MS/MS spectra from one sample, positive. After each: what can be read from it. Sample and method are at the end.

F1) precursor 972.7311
733.607(1);
649.631(2);
648.627(5) C42H82NO3+;
647.051(1);
633.638(2);
632.634(6) C42H82NO2+;
631.621(10);
630.617(20) C42H80NO2+;
619.621(3);
618.619(4) C41H80NO2+;
465.242(1);
441.765(1);
384.384(5) C24H50NO2+;
306.010(1);
286.766(1);
283.283(2);
282.279(10) C18H36NO+;
265.272(17);
264.268(100) C18H34N+;
253.272(4);
252.268(22) C17H34N+;
247.242(2);
135.118(2);
121.102(1);
109.100(2);
95.085(1)
Call: C54H102NO13+; most likely C54H101NO13 as [M+H]+. No structure assigned. tR 3694 s.

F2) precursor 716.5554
378.277(16) C19H41NO4P+;
339.289(100) C21H39O3+;
327.290(2);
298.310(3);
280.300(33) C19H38N+;
265.253(5) C18H33O+;
247.242(4) C18H31+;
184.073(9) C5H15NO4P+;
177.164(2);
165.164(1);
163.148(3);
153.128(2);
151.148(1);
149.133(6) C11H17+;
139.112(2);
137.133(1);
135.117(12) C10H15+;
125.096(2);
123.117(4);
121.101(11) C9H13+;
111.117(4) C8H15+;
111.080(2);
109.101(9) C8H13+;
107.085(4) C8H11+;
97.101(9) C7H13+;
97.065(2);
95.085(12) C7H11+;
93.070(5) C7H9+
Call: C40H79NO7P+; most likely C40H78NO7P as [M+H]+. No structure assigned. Class: Glycerophospholipids. tR 3508 s.

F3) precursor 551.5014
551.503(100) C35H67O4+ (precursor);
495.266(3);
439.203(2);
313.273(1);
239.237(25) C16H31O+;
221.227(4) C16H29+;
179.180(1);
165.164(3) C12H21+;
151.148(3) C11H19+;
139.148(1);
137.133(7) C10H17+;
125.133(3) C9H17+;
123.117(15) C9H15+;
111.117(4) C8H15+;
109.101(25) C8H13+;
99.117(1);
99.080(1);
97.101(10) C7H13+;
95.085(31) C7H11+
Call: Composition C35H67O4+; not identified further. Class: Glycerolipids. tR 3655 s.

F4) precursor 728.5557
392.293(18) C20H43NO4P+;
390.277(5);
365.305(44) C23H41O3+;
364.262(11) C18H39NO4P+;
339.290(33) C21H39O3+;
337.274(100) C21H37O3+;
294.316(12) C20H40N+;
292.300(3);
273.258(7) C20H33+;
266.285(8) C18H36N+;
263.237(3);
245.227(3);
175.148(4);
161.133(5) C12H17+;
149.133(3);
147.117(4);
135.117(5) C10H15+;
133.101(4) C10H13+;
129.055(5) C6H9O3+;
123.117(6) C9H15+;
121.101(6) C9H13+;
119.085(3);
109.101(9) C8H13+;
107.086(3);
97.101(5) C7H13+;
97.065(3);
95.085(12) C7H11+;
93.070(3)
Call: C41H79NO7P+; most likely C41H78NO7P as [M+H]+. No structure assigned. Class: Glycerophospholipids. tR 3524 s.

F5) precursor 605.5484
605.550(100) C39H73O4+ (precursor);
341.305(5) C21H41O3+;
267.268(8) C18H35O+;
265.253(17) C18H33O+;
249.257(1) C18H33+;
247.242(8) C18H31+;
179.179(1);
177.163(1);
165.164(3) C12H21+;
163.148(3) C12H19+;
153.128(2) C10H17O+;
151.148(4) C11H19+;
149.132(7) C11H17+;
139.112(1);
137.133(6) C10H17+;
135.117(14) C10H15+;
127.111(1);
125.132(2) C9H17+;
123.117(12) C9H15+;
121.101(14) C9H13+;
111.117(11) C8H15+;
111.080(2) C7H11O+;
109.101(24) C8H13+;
107.085(4) C8H11+;
97.101(17) C7H13+;
97.065(1);
95.085(31) C7H11+;
93.070(4) C7H9+
Call: C39H73O4+; most likely C39H74O5 as [M+H-H2O]+. No structure assigned. Class: Glycerolipids. tR 3573 s.

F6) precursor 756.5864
418.309(4);
390.277(17) C20H41NO4P+;
368.324(12);
367.321(100) C23H43O3+;
340.293(2);
339.290(23) C21H39O3+;
320.331(7) C22H42N+;
310.311(3);
293.284(6) C20H37O+;
292.300(28) C20H38N+;
275.273(4);
184.073(4);
163.148(4);
149.133(7) C11H17+;
139.112(2);
137.133(2);
135.117(11) C10H15+;
125.096(2);
123.117(6) C9H15+;
121.101(11) C9H13+;
111.117(5) C8H15+;
111.081(2);
109.101(12) C8H13+;
107.085(5) C8H11+;
97.101(13) C7H13+;
97.065(2);
95.085(17) C7H11+;
93.070(4) C7H9+
Call: Composition C43H83NO7P+; not identified further. Class: Glycerophospholipids. tR 3624 s.

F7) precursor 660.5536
625.513(11);
387.289(48) C25H39O3+;
361.273(11) C23H37O3+;
339.290(70) C21H39O3+;
313.274(100) C19H37O3+;
215.180(10);
203.181(10);
201.164(10) C15H21+;
187.149(10) C14H19+;
173.133(15) C13H17+;
163.147(12) C12H19+;
161.133(9) C12H17+;
149.133(14) C11H17+;
145.101(16) C11H13+;
135.117(23) C10H15+;
133.101(15) C10H13+;
131.086(19) C10H11+;
123.117(13) C9H15+;
121.101(27) C9H13+;
119.085(14) C9H11+;
111.116(9) C8H15+;
109.101(34) C8H13+;
107.085(10) C8H11+;
105.070(16) C8H9+;
97.101(23) C7H13+;
95.085(49) C7H11+;
93.070(11) C7H9+;
91.054(13) C7H7+
Call: Composition C41H74NO5+; not identified further. tR 3558 s.

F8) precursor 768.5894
768.601(2);
709.514(16) C41H74O7P+ (loss of C3H9N);
670.475(4);
627.533(10) C41H71O4+;
605.550(4);
585.526(4);
563.540(8) C37H71O3+;
406.309(4);
392.292(18) C20H43NO4P+;
391.321(13) C25H43O3+;
378.278(3);
377.305(100) C24H41O3+;
363.289(18) C23H39O3+;
341.305(5) C21H41O3+;
294.316(9) C20H40N+;
184.073(55) C5H15NO4P+;
164.008(4);
146.982(11);
135.117(4);
123.117(2);
121.101(4) C9H13+;
120.966(2);
119.085(2);
109.101(5) C8H13+;
107.085(3);
97.101(2);
95.085(7) C7H11+;
93.070(4)
Call: Composition C44H83NO7P+; not identified further. tR 3654 s.

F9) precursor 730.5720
392.292(16) C20H43NO4P+;
367.320(22) C23H43O3+;
364.261(3);
339.289(100) C21H39O3+;
311.258(3);
294.315(7) C20H40N+;
266.284(1);
265.253(3);
247.242(2);
149.133(2);
135.117(3);
123.117(1);
121.101(3);
111.117(1);
109.101(2);
97.101(2);
95.085(3)
Call: Composition C41H81NO7P+; not identified further. Class: Glycerophospholipids. tR 3661 s.

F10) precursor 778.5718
418.309(13);
392.293(29);
389.306(9) C25H41O3+;
387.290(100) C25H39O3+;
361.274(15) C23H37O3+;
320.331(22) C22H42N+;
294.316(66) C20H40N+;
203.180(9) C15H23+;
173.133(8) C13H17+;
161.133(10) C12H17+;
159.117(12) C12H15+;
157.102(8) C12H13+;
147.117(16) C11H15+;
145.101(18) C11H13+;
143.086(8) C11H11+;
135.117(15) C10H15+;
133.101(30) C10H13+;
131.086(28) C10H11+;
129.055(9) C6H9O3+;
121.101(27) C9H13+;
119.086(40) C9H11+;
117.070(18) C9H9+;
109.101(19) C8H13+;
107.085(30) C8H11+;
105.070(35) C8H9+;
95.085(38) C7H11+;
93.070(39) C7H9+;
91.054(46) C7H7+
Call: Composition C45H81NO7P+; not identified further. Class: Glycerophospholipids. tR 3490 s.

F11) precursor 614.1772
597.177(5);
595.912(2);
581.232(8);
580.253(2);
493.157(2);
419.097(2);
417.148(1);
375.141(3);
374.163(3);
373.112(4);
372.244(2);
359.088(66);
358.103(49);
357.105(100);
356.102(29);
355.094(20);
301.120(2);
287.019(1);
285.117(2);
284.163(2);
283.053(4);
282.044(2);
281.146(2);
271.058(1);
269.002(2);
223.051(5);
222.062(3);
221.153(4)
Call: Not annotated. tR 3523 s.

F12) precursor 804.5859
761.546(6) C45H78O7P+ (loss of C2H5N);
663.569(3);
641.588(3);
605.551(9) C39H73O4+;
420.324(26) C22H47NO4P+;
385.274(100) C25H37O3+;
322.347(15) C22H44N+;
186.078(4);
185.077(11);
184.073(60) C5H15NO4P+;
164.009(4);
161.133(2);
159.117(3);
157.101(2);
147.117(3);
145.101(4) C11H13+;
135.117(2);
133.101(5) C10H13+;
131.086(5) C10H11+;
121.101(5) C9H13+;
120.966(2);
119.086(6) C9H11+;
117.070(4);
109.101(3);
107.085(5) C8H11+;
95.085(5) C7H11+;
93.070(6) C7H9+;
91.054(7) C7H7+
Call: Composition C47H83NO7P+; not identified further. Class: Glycerophospholipids. tR 3636 s.

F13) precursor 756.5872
420.324(18) C22H47NO4P+;
393.337(47) C25H45O3+;
392.293(16) C20H43NO4P+;
390.277(3);
367.321(18) C23H43O3+;
365.305(70) C23H41O3+;
364.261(7) C18H39NO4P+;
339.290(11) C21H39O3+;
337.274(100) C21H37O3+;
322.347(8) C22H44N+;
294.315(6) C20H40N+;
273.258(6) C20H33+;
266.284(3);
263.237(3);
175.148(3);
161.133(5) C12H17+;
149.133(3);
147.117(3);
137.132(2);
135.117(4) C10H15+;
133.101(3);
129.055(3);
123.117(5) C9H15+;
121.101(5) C9H13+;
109.101(7) C8H13+;
107.085(3);
97.101(5) C7H13+;
95.085(10) C7H11+
Call: Composition C43H83NO7P+; not identified further. Class: Glycerophospholipids. tR 3684 s.

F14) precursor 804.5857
605.551(14) C39H73O4+;
418.308(22) C22H45NO4P+;
415.321(2);
387.289(100) C25H39O3+;
338.341(2);
320.331(10) C22H42N+;
265.253(1);
184.073(11) C5H15NO4P+;
175.148(1);
173.133(1);
161.133(2);
159.117(2);
149.133(1);
147.117(3);
145.101(2);
135.117(3);
133.101(4) C10H13+;
131.086(4);
123.117(1);
121.101(5) C9H13+;
119.085(5) C9H11+;
117.070(2);
109.101(4);
107.085(4);
105.070(3);
95.085(6) C7H11+;
93.070(5) C7H9+;
91.054(4) C7H7+
Call: Composition C47H83NO7P+; not identified further. tR 3513 s.

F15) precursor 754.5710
392.292(19) C20H43NO4P+;
391.321(20) C25H43O3+;
364.261(3);
363.289(100) C23H39O3+;
312.327(1);
294.316(9) C20H40N+;
289.253(1);
266.284(2);
173.133(1);
163.148(2);
149.133(1);
147.117(1);
145.101(1);
135.117(2);
133.101(1);
131.086(1);
123.117(2);
121.101(3);
119.086(1);
109.101(4);
107.085(3);
105.070(1);
95.085(6) C7H11+;
93.070(3);
91.054(1)
Call: Composition C43H81NO7P+; not identified further. Class: Glycerophospholipids. tR 3559 s.

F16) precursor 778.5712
420.323(5) C22H47NO4P+;
392.292(24) C20H43NO4P+;
387.289(100) C25H39O3+;
359.258(9) C23H35O3+;
322.347(3);
294.316(17) C20H40N+;
184.073(5) C5H15NO4P+;
171.117(2);
164.008(3);
159.117(3);
157.101(2);
147.117(4) C11H15+;
145.101(5) C11H13+;
143.086(2);
135.117(4);
133.101(6) C10H13+;
131.085(6) C10H11+;
129.070(2);
121.101(6) C9H13+;
120.966(3);
119.085(8) C9H11+;
117.070(4);
109.101(4);
107.085(6) C8H11+;
105.070(7) C8H9+;
95.085(6) C7H11+;
93.070(9) C7H9+;
91.054(7) C7H7+
Call: Composition C45H81NO7P+; not identified further. tR 3556 s.

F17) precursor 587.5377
587.541(24) C39H71O3+ (precursor);
569.530(9) C39H69O2+ (loss of H2O);
305.284(21) C21H37O+;
265.254(7) C18H33O+;
247.242(5) C18H31+;
175.148(7) C13H19+;
163.149(7) C12H19+;
161.133(11) C12H17+;
149.133(19) C11H17+;
147.117(18) C11H15+;
137.132(9) C10H17+;
137.096(10) C9H13O+;
135.117(38) C10H15+;
133.101(24) C10H13+;
123.117(24) C9H15+;
123.081(9) C8H11O+;
121.101(63) C9H13+;
119.085(25) C9H11+;
111.117(9) C8H15+;
109.101(63) C8H13+;
107.085(34) C8H11+;
105.070(13) C8H9+;
97.101(27) C7H13+;
97.064(27) C6H9O+;
95.085(100) C7H11+;
95.049(6) C6H7O+;
93.070(37) C7H9+;
91.054(24) C7H7+
Call: Tentative composition C39H71O3+. tR 3474 s.

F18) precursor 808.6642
630.618(2);
628.603(2);
283.283(1);
282.279(10) C18H36NO+;
266.284(2);
265.272(10);
264.269(100) C18H34N+;
253.272(2);
252.269(21) C17H34N+;
184.073(4);
135.117(1);
121.101(2);
109.101(2);
97.101(1);
95.085(2)
Call: [M+H]+ of HexCer 18:1;O2/24:2, C48H89NO8 (rule-based lipid annotation). tR 3619 s.

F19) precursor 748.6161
466.237(1);
465.234(1);
464.223(3);
463.219(2);
308.331(18) C21H42N+;
186.078(7);
185.077(18);
184.073(100) C5H15NO4P+;
142.948(1);
125.000(2);
124.937(1);
104.107(1)
Call: Level 3: PC O-34:0 | C42H86NO7P | [M+H]+. tR 3588 s.

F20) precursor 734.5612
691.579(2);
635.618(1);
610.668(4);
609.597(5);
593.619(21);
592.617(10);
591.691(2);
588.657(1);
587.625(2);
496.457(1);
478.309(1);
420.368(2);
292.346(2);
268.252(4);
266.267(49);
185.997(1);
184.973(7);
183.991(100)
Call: Unassigned. tR 3450 s.

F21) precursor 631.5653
631.566(100) C41H75O4+ (precursor);
349.311(1) C23H41O2+;
293.284(11) C20H37O+;
275.273(3) C20H35+;
265.253(10) C18H33O+;
264.269(1);
247.242(3) C18H31+;
191.179(1) C14H23+;
179.179(1) C13H23+;
177.164(1) C13H21+;
165.164(1) C12H21+;
163.148(2) C12H19+;
153.128(1) C10H17O+;
151.148(1) C11H19+;
149.133(4) C11H17+;
141.128(1) C9H17O+;
137.133(2) C10H17+;
135.117(7) C10H15+;
125.132(1) C9H17+;
123.117(4) C9H15+;
121.101(6) C9H13+;
113.096(1) C7H13O+;
111.117(4) C8H15+;
109.101(7) C8H13+;
107.085(2) C8H11+;
97.101(7) C7H13+;
95.085(9) C7H11+;
93.070(1) C7H9+
Call: Tentative composition C41H75O4+. tR 3536 s.

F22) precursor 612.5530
594.573(8);
578.621(2);
577.517(11) C37H69O4+ (loss of H2O + NH3);
468.476(8) C30H62NO2+;
440.445(3);
426.430(7) C27H56NO2+;
398.399(17) C25H52NO2+;
380.423(3);
370.368(11) C23H48NO2+;
357.067(8);
356.071(3);
355.072(6);
352.393(11) C24H50N+;
339.290(24) C21H39O3+;
324.362(5) C22H46N+;
313.273(27) C19H37O3+;
312.325(2);
311.293(2);
294.317(2);
284.293(2);
283.263(100) C18H35O2+;
266.281(2);
264.269(17) C18H34N+;
221.085(3);
149.045(2);
123.117(2);
109.101(3);
95.085(3)
Call: Fragments are those of a diacylglycerol. Mass fits DG 16:0_18:1, C37H70O5, as [M+NH4]+. tR 3665 s.

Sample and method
Organism or sample type: Homo sapiens
MS platform: LTQ Orbitrap Velos
Preparation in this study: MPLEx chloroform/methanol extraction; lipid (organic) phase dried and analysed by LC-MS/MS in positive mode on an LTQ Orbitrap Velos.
Time: 0 hours
Method: lipidomics, positive mode
Material: Calu-3 2B4 cells
Treatment: MERS-CoV delta4b mutant infection
Title: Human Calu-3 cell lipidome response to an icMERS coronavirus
